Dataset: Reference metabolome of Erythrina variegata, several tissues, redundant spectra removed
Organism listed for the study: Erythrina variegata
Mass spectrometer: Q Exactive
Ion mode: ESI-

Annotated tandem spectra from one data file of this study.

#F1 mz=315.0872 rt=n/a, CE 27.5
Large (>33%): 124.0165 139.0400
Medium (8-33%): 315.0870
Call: C17H15O6-; most likely C17H16O6 as [M-H]-. No structure assigned.
Annotated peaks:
- m/z 315.0870 precursor
- m/z 139.0400 C7H7O3-
- m/z 124.0165 C6H4O3-•

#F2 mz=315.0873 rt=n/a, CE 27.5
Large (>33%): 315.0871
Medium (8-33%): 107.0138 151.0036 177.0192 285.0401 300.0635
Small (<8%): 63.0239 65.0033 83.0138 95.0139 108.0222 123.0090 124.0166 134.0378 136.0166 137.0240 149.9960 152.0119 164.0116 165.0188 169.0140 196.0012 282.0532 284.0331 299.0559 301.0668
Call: C17H15O6-; most likely C17H16O6 as [M-H]-. No structure assigned.
Annotated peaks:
- m/z 315.0871 precursor
- m/z 300.0635 C16H12O6-•
- m/z 299.0559 C16H11O6-
- m/z 285.0401 C15H9O6-
- m/z 177.0192 C9H5O4-
- m/z 169.0140 C7H5O5-
- m/z 165.0188 C8H5O4-
- m/z 137.0240 C7H5O3-
- m/z 136.0166 C7H4O3-•
- m/z 124.0166 C6H4O3-•
- m/z 95.0139 C5H3O2-
- m/z 83.0138 C4H3O2-
- m/z 65.0033 C4HO-
- m/z 63.0239 C5H3-

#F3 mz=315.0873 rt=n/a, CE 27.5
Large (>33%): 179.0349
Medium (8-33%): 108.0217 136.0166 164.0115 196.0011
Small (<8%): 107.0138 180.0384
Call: C17H15O6-; most likely C17H16O6 as [M-H]-. No structure assigned.
Annotated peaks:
- m/z 179.0349 C9H7O4-
- m/z 136.0166 C7H4O3-•
- m/z 108.0217 C6H4O2-•
Possible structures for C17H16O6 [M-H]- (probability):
- cajanol, COc1cc(O)c2c(c1)OCC(c1ccc(O)cc1OC)C2=O: 0.29
- something else: 0.71

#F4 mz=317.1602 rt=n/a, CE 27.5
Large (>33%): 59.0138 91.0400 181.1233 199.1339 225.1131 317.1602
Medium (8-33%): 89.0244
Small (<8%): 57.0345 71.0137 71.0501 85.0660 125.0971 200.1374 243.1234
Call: The ion is C15H25O7-.
Annotated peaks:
- m/z 317.1602 precursor
- m/z 243.1234 C12H19O5-
- m/z 225.1131 C12H17O4-
- m/z 199.1339 C11H19O3-
- m/z 181.1233 C11H17O2-
- m/z 125.0971 C8H13O-
- m/z 91.0400 C3H7O3-
- m/z 89.0244 C3H5O3-
- m/z 85.0660 C5H9O-
- m/z 71.0501 C4H7O-
- m/z 71.0137 C3H3O2-
- m/z 59.0138 C2H3O2-
- m/z 57.0345 C3H5O-

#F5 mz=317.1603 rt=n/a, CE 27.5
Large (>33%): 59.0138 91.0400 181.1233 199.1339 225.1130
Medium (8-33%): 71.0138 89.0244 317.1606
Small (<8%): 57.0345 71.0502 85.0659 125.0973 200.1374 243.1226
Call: The ion is C15H25O7-.
Annotated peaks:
- m/z 317.1606 precursor
- m/z 225.1130 C12H17O4-
- m/z 199.1339 C11H19O3-
- m/z 181.1233 C11H17O2-
- m/z 125.0973 C8H13O-
- m/z 91.0400 C3H7O3-
- m/z 89.0244 C3H5O3-
- m/z 85.0659 C5H9O-
- m/z 71.0502 C4H7O-
- m/z 71.0138 C3H3O2-
- m/z 59.0138 C2H3O2-
- m/z 57.0345 C3H5O-

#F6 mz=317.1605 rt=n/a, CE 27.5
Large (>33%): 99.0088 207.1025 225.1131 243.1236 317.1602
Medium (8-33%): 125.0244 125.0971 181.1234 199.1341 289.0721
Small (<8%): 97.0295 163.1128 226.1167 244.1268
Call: The ion is C15H25O7-.
Annotated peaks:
- m/z 317.1602 precursor
- m/z 243.1236 C12H19O5-
- m/z 225.1131 C12H17O4-
- m/z 207.1025 C12H15O3-
- m/z 199.1341 C11H19O3-
- m/z 181.1234 C11H17O2-
- m/z 163.1128 C11H15O-
- m/z 125.0971 C8H13O-
- m/z 125.0244 C6H5O3-
- m/z 99.0088 C4H3O3-
- m/z 97.0295 C5H5O2-

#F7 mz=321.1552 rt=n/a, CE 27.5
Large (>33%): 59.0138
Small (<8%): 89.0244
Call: C14H25O8-; most likely C14H26O8 as [M-H]-. No structure assigned.
Annotated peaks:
- m/z 89.0244 C3H5O3-
- m/z 59.0138 C2H3O2-

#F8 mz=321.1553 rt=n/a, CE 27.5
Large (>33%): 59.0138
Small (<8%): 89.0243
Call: C14H25O8-; most likely C14H26O8 as [M-H]-. No structure assigned.
Annotated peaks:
- m/z 89.0243 C3H5O3-
- m/z 59.0138 C2H3O2-
